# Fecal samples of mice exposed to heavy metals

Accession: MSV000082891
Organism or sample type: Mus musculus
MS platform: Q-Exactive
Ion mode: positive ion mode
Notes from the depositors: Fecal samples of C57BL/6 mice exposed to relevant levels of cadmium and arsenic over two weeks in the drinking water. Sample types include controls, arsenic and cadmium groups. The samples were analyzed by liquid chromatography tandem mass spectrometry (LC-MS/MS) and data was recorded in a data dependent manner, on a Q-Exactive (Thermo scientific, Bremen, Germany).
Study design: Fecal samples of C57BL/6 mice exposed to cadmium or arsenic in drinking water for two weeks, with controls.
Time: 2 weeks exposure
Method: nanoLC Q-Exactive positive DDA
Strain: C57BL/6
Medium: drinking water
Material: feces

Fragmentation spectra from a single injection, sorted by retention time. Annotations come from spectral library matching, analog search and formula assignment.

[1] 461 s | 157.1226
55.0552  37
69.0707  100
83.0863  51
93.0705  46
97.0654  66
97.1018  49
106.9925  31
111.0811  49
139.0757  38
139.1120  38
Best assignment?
Ion C9H17O2+, likely [M+H]+ of C9H16O2; structure open. Confidence 0.99.
Peak formulas, by exact mass: 55.0552 C4H7+ loss of C5H10O2; 69.0707 C5H9+ loss of C4H8O2; 83.0863 C6H11+ loss of C3H6O2; 93.0705 C7H9+ loss of C2H8O2; 97.0654 C6H9O+ loss of C3H8O; 97.1018 C7H13+ loss of C2H4O2; 111.0811 C7H11O+ loss of C2H6O; 139.1120 C9H15O+ loss of H2O

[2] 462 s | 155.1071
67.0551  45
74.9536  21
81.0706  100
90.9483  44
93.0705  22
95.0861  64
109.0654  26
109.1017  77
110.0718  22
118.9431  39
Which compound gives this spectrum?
Ion C9H15O2+, likely [M+H]+ of C9H14O2; structure open. Confidence 0.86.
Peak formulas, by exact mass: 67.0551 C5H7+ loss of C4H8O2; 81.0706 C6H9+ loss of C3H6O2; 93.0705 C7H9+ loss of C2H6O2; 95.0861 C7H11+ loss of C2H4O2; 109.0654 C7H9O+ loss of C2H6O; 109.1017 C8H13+ loss of CH2O2

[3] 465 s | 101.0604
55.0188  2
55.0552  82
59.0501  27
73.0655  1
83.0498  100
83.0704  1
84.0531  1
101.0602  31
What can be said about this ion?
The ion is C5H9O2+. Class: Lactones. Confidence 1.00.
Peak formulas, by exact mass: 55.0552 C4H7+ loss of CH2O2; 59.0501 C3H7O+ loss of C2H2O; 83.0498 C5H7O+ loss of H2O; 101.0602 precursor

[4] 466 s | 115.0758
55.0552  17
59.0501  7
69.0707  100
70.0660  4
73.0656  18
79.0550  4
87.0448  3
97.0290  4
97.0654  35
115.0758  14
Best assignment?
Ion C6H11O2+, likely [M+H]+ of C6H10O2; structure open. Class: Lactones. Confidence 0.99.
Peak formulas, by exact mass: 55.0552 C4H7+ loss of C2H4O2; 59.0501 C3H7O+ loss of C3H4O; 69.0707 C5H9+ loss of CH2O2; 73.0656 C4H9O+ loss of C2H2O; 97.0654 C6H9O+ loss of H2O; 115.0758 precursor

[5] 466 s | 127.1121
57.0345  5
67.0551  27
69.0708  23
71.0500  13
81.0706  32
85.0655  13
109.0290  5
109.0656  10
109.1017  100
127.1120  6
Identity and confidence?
The ion is C8H15O+. Confidence 1.00.
Peak formulas, by exact mass: 57.0345 C3H5O+ loss of C5H10; 67.0551 C5H7+ loss of C3H8O; 69.0708 C5H9+ loss of C3H6O; 71.0500 C4H7O+ loss of C4H8; 81.0706 C6H9+ loss of C2H6O; 85.0655 C5H9O+ loss of C3H6; 109.1017 C8H13+ loss of H2O; 127.1120 precursor

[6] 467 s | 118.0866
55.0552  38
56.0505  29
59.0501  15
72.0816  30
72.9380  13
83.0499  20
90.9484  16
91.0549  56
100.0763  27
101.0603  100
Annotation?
The ion is C5H12NO2+. Confidence 1.00.
Peak formulas, by exact mass: 55.0552 C4H7+ loss of CH5NO2; 56.0505 C3H6N+ loss of C2H6O2; 59.0501 C3H7O+ loss of C2H5NO; 72.0816 C4H10N+ loss of CH2O2; 83.0499 C5H7O+ loss of H2O + NH3; 100.0763 C5H10NO+ loss of H2O; 101.0603 C5H9O2+ loss of NH3

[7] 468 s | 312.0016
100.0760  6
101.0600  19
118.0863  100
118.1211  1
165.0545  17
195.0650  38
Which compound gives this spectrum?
Unknown.

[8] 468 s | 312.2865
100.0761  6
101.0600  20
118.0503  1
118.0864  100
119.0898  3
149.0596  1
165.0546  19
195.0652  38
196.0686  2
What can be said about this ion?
Unassigned.

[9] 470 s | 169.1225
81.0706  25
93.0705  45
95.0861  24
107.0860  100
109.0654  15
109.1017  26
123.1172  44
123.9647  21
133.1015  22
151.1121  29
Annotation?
Ion C10H17O2+, likely [M+H]+ of C10H16O2; structure open. Confidence 0.98.
Peak formulas, by exact mass: 81.0706 C6H9+ loss of C4H8O2; 93.0705 C7H9+ loss of C3H8O2; 95.0861 C7H11+ loss of C3H6O2; 107.0860 C8H11+ loss of C2H6O2; 109.0654 C7H9O+ loss of C3H8O; 109.1017 C8H13+ loss of C2H4O2; 123.1172 C9H15+ loss of CH2O2; 133.1015 C10H13+ loss of 2 H2O; 151.1121 C10H15O+ loss of H2O

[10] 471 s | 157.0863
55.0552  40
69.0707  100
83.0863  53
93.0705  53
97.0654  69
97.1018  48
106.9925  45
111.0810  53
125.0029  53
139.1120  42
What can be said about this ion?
The ion is C8H13O3+. Confidence 1.00.
Peak formulas, by exact mass: 55.0552 C4H7+ loss of C4H6O3; 69.0707 C5H9+ loss of C3H4O3; 83.0863 C6H11+ loss of C2H2O3; 93.0705 C7H9+ loss of CH2O2 + H2O; 97.0654 C6H9O+ loss of C2H4O2; 111.0810 C7H11O+ loss of CH2O2

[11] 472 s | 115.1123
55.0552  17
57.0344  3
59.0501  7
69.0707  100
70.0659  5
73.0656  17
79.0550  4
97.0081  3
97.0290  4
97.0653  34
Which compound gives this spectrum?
Ion C7H15O+, likely [M+H]+ of C7H14O; structure open. Confidence 0.94.
Peak formulas, by exact mass: 55.0552 C4H7+ loss of C3H8O; 59.0501 C3H7O+ loss of C4H8; 69.0707 C5H9+ loss of C2H6O; 73.0656 C4H9O+ loss of C3H6

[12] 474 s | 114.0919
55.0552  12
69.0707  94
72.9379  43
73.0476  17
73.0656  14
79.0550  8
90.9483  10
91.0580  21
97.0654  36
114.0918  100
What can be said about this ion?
The ion is C6H12NO+. Confidence 1.00.
Peak formulas, by exact mass: 55.0552 C4H7+ loss of C2H5NO; 69.0707 C5H9+ loss of CH3NO; 73.0656 C4H9O+ loss of C2H3N; 79.0550 C6H7+ loss of H2O + NH3; 97.0654 C6H9O+ loss of NH3; 114.0918 precursor

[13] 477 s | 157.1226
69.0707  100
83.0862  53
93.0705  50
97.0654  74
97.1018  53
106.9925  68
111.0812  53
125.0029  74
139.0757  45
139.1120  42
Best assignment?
Ion C9H17O2+, likely [M+H]+ of C9H16O2; structure open. Confidence 0.92.
Peak formulas, by exact mass: 69.0707 C5H9+ loss of C4H8O2; 83.0862 C6H11+ loss of C3H6O2; 93.0705 C7H9+ loss of C2H8O2; 97.0654 C6H9O+ loss of C3H8O; 97.1018 C7H13+ loss of C2H4O2; 111.0812 C7H11O+ loss of C2H6O; 139.1120 C9H15O+ loss of H2O

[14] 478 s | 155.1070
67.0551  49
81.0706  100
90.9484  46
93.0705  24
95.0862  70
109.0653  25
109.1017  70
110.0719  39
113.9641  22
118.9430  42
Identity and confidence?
Ion C9H15O2+, likely [M+H]+ of C9H14O2; structure open. Confidence 0.86.
Peak formulas, by exact mass: 67.0551 C5H7+ loss of C4H8O2; 81.0706 C6H9+ loss of C3H6O2; 93.0705 C7H9+ loss of C2H6O2; 95.0862 C7H11+ loss of C2H4O2; 109.0653 C7H9O+ loss of C2H6O; 109.1017 C8H13+ loss of CH2O2

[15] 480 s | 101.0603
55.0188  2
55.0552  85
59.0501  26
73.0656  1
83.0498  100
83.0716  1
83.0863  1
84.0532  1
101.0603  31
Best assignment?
The ion is C5H9O2+. Class: Lactones. Confidence 1.00.
Peak formulas, by exact mass: 55.0552 C4H7+ loss of CH2O2; 59.0501 C3H7O+ loss of C2H2O; 83.0498 C5H7O+ loss of H2O; 101.0603 precursor

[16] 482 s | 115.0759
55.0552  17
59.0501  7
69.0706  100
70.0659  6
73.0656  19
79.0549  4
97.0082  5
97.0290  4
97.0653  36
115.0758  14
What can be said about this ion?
Ion C6H11O2+, likely [M+H]+ of C6H10O2; structure open. Class: Lactones. Confidence 0.99.
Peak formulas, by exact mass: 55.0552 C4H7+ loss of C2H4O2; 59.0501 C3H7O+ loss of C3H4O; 69.0706 C5H9+ loss of CH2O2; 73.0656 C4H9O+ loss of C2H2O; 97.0653 C6H9O+ loss of H2O; 115.0758 precursor

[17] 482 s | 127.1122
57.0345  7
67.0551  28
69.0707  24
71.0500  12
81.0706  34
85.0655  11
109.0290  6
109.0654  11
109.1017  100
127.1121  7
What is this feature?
Ion C8H15O+, likely [M+H]+ of C8H14O; structure open. Confidence 0.87.
Peak formulas, by exact mass: 57.0345 C3H5O+ loss of C5H10; 67.0551 C5H7+ loss of C3H8O; 69.0707 C5H9+ loss of C3H6O; 71.0500 C4H7O+ loss of C4H8; 81.0706 C6H9+ loss of C2H6O; 85.0655 C5H9O+ loss of C3H6; 109.1017 C8H13+ loss of H2O; 127.1121 precursor

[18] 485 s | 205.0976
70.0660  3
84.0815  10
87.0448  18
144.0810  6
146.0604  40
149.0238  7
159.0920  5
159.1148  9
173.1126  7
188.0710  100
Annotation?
The ion is C11H13N2O2+. Confidence 1.00.
Peak formulas, by exact mass: 84.0815 C5H10N+ loss of C6H3NO2; 87.0448 C4H7O2+ loss of C7H6N2; 144.0810 C10H10N+ loss of CH3NO2; 146.0604 C9H8NO+ loss of C2H5NO; 159.0920 C10H11N2+ loss of CH2O2; 188.0710 C11H10NO2+ loss of NH3

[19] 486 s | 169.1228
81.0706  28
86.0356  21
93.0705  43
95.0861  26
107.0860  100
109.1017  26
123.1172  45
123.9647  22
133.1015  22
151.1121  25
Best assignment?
Ion C10H17O2+, likely [M+H]+ of C10H16O2; structure open. Confidence 0.97.
Peak formulas, by exact mass: 81.0706 C6H9+ loss of C4H8O2; 93.0705 C7H9+ loss of C3H8O2; 95.0861 C7H11+ loss of C3H6O2; 107.0860 C8H11+ loss of C2H6O2; 109.1017 C8H13+ loss of C2H4O2; 123.1172 C9H15+ loss of CH2O2; 133.1015 C10H13+ loss of 2 H2O; 151.1121 C10H15O+ loss of H2O

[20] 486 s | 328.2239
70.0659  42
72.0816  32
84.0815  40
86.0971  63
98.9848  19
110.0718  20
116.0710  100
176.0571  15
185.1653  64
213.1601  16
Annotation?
Ion C16H30N3O4+, likely [M+H]+ of C16H29N3O4; structure open. Confidence 0.95.
Peak formulas, by exact mass: 70.0659 C4H8N+; 72.0816 C4H10N+; 84.0815 C5H10N+; 86.0971 C5H12N+; 110.0718 C5H8N3+; 116.0710 C5H10NO2+; 185.1653 C10H21N2O+ loss of C6H9NO3; 213.1601 C11H21N2O2+ loss of C5H9NO2

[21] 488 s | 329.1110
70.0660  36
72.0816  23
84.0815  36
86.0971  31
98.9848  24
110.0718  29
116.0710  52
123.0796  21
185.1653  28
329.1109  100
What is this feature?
The ion is C15H18N2NaO5+. This ion alone may not settle the call. Confidence 0.97.
Peak formulas, by exact mass: 70.0660 C4H8N+; 72.0816 C4H10N+; 84.0815 C5H10N+; 86.0971 C5H12N+; 116.0710 C5H10NO2+; 329.1109 precursor

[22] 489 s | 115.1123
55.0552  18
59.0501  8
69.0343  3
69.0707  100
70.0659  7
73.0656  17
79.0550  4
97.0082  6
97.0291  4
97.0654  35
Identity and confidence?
Ion C7H15O+, likely [M+H]+ of C7H14O; structure open. Class: Organooxygen compounds. Confidence 0.94.
Peak formulas, by exact mass: 55.0552 C4H7+ loss of C3H8O; 59.0501 C3H7O+ loss of C4H8; 69.0707 C5H9+ loss of C2H6O; 73.0656 C4H9O+ loss of C3H6

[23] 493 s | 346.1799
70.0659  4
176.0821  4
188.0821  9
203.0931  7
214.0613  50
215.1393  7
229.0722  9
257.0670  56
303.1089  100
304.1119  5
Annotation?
No confident match or formula.

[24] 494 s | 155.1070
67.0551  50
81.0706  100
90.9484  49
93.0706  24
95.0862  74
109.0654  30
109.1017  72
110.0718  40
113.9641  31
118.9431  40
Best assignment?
Ion C9H15O2+, likely [M+H]+ of C9H14O2; structure open. Confidence 0.85.
Peak formulas, by exact mass: 67.0551 C5H7+ loss of C4H8O2; 81.0706 C6H9+ loss of C3H6O2; 93.0706 C7H9+ loss of C2H6O2; 95.0862 C7H11+ loss of C2H4O2; 109.0654 C7H9O+ loss of C2H6O; 109.1017 C8H13+ loss of CH2O2

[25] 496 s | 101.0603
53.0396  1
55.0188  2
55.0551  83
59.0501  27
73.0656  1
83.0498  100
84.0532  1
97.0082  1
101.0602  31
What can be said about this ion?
The ion is C5H9O2+. Class: Lactones. Confidence 1.00.
Peak formulas, by exact mass: 55.0551 C4H7+ loss of CH2O2; 59.0501 C3H7O+ loss of C2H2O; 83.0498 C5H7O+ loss of H2O; 101.0602 precursor

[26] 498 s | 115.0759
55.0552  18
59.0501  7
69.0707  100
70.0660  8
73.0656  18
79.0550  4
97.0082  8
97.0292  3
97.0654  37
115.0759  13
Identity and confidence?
Ion C6H11O2+, likely [M+H]+ of C6H10O2; structure open. Class: Lactones. Confidence 0.99.
Peak formulas, by exact mass: 55.0552 C4H7+ loss of C2H4O2; 59.0501 C3H7O+ loss of C3H4O; 69.0707 C5H9+ loss of CH2O2; 73.0656 C4H9O+ loss of C2H2O; 97.0654 C6H9O+ loss of H2O; 115.0759 precursor

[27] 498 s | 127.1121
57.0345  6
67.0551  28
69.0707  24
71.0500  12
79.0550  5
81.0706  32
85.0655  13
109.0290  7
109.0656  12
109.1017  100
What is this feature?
The ion is C8H15O+. Confidence 1.00.
Peak formulas, by exact mass: 57.0345 C3H5O+ loss of C5H10; 67.0551 C5H7+ loss of C3H8O; 69.0707 C5H9+ loss of C3H6O; 71.0500 C4H7O+ loss of C4H8; 79.0550 C6H7+ loss of C2H8O; 81.0706 C6H9+ loss of C2H6O; 85.0655 C5H9O+ loss of C3H6; 109.1017 C8H13+ loss of H2O

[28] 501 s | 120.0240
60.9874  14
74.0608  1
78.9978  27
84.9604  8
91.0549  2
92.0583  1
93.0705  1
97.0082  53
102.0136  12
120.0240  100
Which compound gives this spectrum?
Not annotated.

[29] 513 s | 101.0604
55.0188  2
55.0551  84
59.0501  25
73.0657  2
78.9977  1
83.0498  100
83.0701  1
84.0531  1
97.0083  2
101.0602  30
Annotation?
Ion C5H9O2+, likely [M+H]+ of C5H8O2; structure open. Class: Lactones. Confidence 0.95.
Candidates for C5H8O2 [M+H]+, with the chance of each: 5-valerolactone, O=C1CCCCO1 (47%); pent-2-enoic acid, CCC=CC(=O)O (9%); 4-ethyloxetan-2-one, CCC1CC(=O)O1 (5%); other (39%)
Peak formulas, by exact mass: 55.0551 C4H7+ loss of CH2O2; 59.0501 C3H7O+ loss of C2H2O; 83.0498 C5H7O+ loss of H2O; 101.0602 precursor

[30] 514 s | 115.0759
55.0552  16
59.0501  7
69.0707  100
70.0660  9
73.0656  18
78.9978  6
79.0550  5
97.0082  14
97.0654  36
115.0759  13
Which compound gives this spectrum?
Ion C6H11O2+, likely [M+H]+ of C6H10O2; structure open. Class: Lactones. Confidence 0.99.
Peak formulas, by exact mass: 55.0552 C4H7+ loss of C2H4O2; 59.0501 C3H7O+ loss of C3H4O; 69.0707 C5H9+ loss of CH2O2; 73.0656 C4H9O+ loss of C2H2O; 79.0550 C6H7+ loss of 2 H2O; 97.0654 C6H9O+ loss of H2O; 115.0759 precursor

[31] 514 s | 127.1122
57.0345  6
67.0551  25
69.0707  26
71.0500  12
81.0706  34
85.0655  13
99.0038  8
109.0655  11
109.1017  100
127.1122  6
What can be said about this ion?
Ion C8H15O+, likely [M+H]+ of C8H14O; structure open. Confidence 0.87.
Peak formulas, by exact mass: 57.0345 C3H5O+ loss of C5H10; 67.0551 C5H7+ loss of C3H8O; 69.0707 C5H9+ loss of C3H6O; 71.0500 C4H7O+ loss of C4H8; 81.0706 C6H9+ loss of C2H6O; 85.0655 C5H9O+ loss of C3H6; 109.1017 C8H13+ loss of H2O; 127.1122 precursor

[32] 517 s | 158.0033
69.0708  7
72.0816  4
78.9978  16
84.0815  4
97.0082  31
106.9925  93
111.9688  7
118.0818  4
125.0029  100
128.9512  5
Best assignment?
Unknown.

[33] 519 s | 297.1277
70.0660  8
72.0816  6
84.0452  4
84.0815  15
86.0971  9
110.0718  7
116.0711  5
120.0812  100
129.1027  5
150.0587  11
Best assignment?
C14H20N2O3S, [M+H]+: H-Phe-Met-OH or an isomer (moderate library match). CSCCC(NC(=O)C(N)Cc1ccccc1)C(=O)O. Class: Organic acids and derivatives / Carboxylic acids and derivatives.
Peak formulas, by exact mass: 70.0660 C4H8N+; 72.0816 C4H10N+; 84.0815 C5H10N+; 86.0971 C5H12N+; 120.0812 C8H10N+ loss of C6H11NO3S; 150.0587 C5H12NO2S+ loss of C9H9NO

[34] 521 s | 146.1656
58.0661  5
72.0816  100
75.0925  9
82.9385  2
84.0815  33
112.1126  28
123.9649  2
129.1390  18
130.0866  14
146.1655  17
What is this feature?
Level 2: spermidine | C7H19N3 | [M+H]+ | NCCCCNCCCN Regioisomers cannot be ruled out by MS2.
Peak formulas, by exact mass: 58.0661 C3H8N+ loss of C4H12N2; 72.0816 C4H10N+ loss of C3H10N2; 75.0925 C3H11N2+ loss of C4H9N; 129.1390 C7H17N2+ loss of NH3; 146.1655 precursor

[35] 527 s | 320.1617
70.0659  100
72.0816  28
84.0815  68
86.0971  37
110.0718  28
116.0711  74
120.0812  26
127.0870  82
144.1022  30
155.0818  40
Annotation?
Ion C16H22N3O4+, likely [M+H]+ of C16H21N3O4; structure open. Class: Carboxylic acids and derivatives. Confidence 0.93.
Candidates for C16H21N3O4 [M+H]+, with the chance of each: Gly-Phe-Pro, NCC(=O)NC(Cc1ccccc1)C(=O)N1CCCC1C(=O)O (55%); other (45%)
Peak formulas, by exact mass: 70.0659 C4H8N+; 72.0816 C4H10N+; 84.0815 C5H10N+; 86.0971 C5H12N+; 110.0718 C5H8N3+; 116.0711 C5H10NO2+; 120.0812 C8H10N+; 127.0870 C6H11N2O+ loss of C10H11NO3; 144.1022 C7H14NO2+ loss of C9H8N2O2; 155.0818 C7H11N2O2+ loss of C9H11NO2

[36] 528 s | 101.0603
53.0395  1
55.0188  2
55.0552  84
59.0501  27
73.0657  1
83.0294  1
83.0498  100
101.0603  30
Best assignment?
Ion C5H9O2+, likely [M+H]+ of C5H8O2; structure open. Confidence 0.96.
Candidates for C5H8O2 [M+H]+, with the chance of each: 5-valerolactone, O=C1CCCCO1 (47%); pent-2-enoic acid, CCC=CC(=O)O (9%); 4-ethyloxetan-2-one, CCC1CC(=O)O1 (5%); other (39%)
Peak formulas, by exact mass: 55.0552 C4H7+ loss of CH2O2; 59.0501 C3H7O+ loss of C2H2O; 83.0498 C5H7O+ loss of H2O; 101.0603 precursor

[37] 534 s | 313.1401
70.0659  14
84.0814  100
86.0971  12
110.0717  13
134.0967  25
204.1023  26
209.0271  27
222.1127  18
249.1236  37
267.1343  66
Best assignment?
Best ion formula, uncertain: C14H21N2O6+. Confidence 0.58.
Candidates for C14H17NO6 [M+NH4]+, with the chance of each: 2-[[(1R)-1-carboxy-2-phenylethyl]amino]pentanedioic acid, O=C(O)CCC(NC(Cc1ccccc1)C(=O)O)C(=O)O (12%); other (88%)
Peak formulas, by exact mass: 70.0659 C4H8N+; 84.0814 C5H10N+; 86.0971 C5H12N+; 134.0967 C9H12N+ loss of C5H9NO6; 204.1023 C12H14NO2+ loss of C2H7NO4; 222.1127 C12H16NO3+ loss of C2H5NO3; 249.1236 C13H17N2O3+ loss of CH2O2 + H2O; 267.1343 C13H19N2O4+ loss of CH2O2

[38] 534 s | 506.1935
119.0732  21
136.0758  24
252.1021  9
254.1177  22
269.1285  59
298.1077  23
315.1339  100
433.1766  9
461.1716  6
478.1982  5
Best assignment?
Ion C27H28N3O7+, likely [M+H]+ of C27H27N3O7; structure open. Class: Carboxylic acids and derivatives. Confidence 0.98.
Candidates for C27H27N3O7 [M+H]+, with the chance of each: NC1Cc2ccc(O)c(c2)Oc2ccc(cc2)CC(C(=O)O)NC(=O)C(Cc2ccc(O)cc2)NC1=O (in silico) (14%); NC1Cc2ccc(cc2)Oc2cc(ccc2O)CC(C(=O)O)N=C(O)C(Cc2ccc(O)cc2)N=C1O (in silico) (3%); other (83%)
Peak formulas, by exact mass: 119.0732 C8H9N+•; 136.0758 C8H10NO+; 252.1021 C16H14NO2+; 254.1177 C16H16NO2+; 269.1285 C16H17N2O2+; 298.1077 C17H16NO4+; 315.1339 C17H19N2O4+ loss of C10H9NO3; 433.1766 C25H25N2O5+ loss of C2H3NO2; 461.1716 C26H25N2O6+ loss of CH3NO; 478.1982 C26H28N3O6+ loss of CO
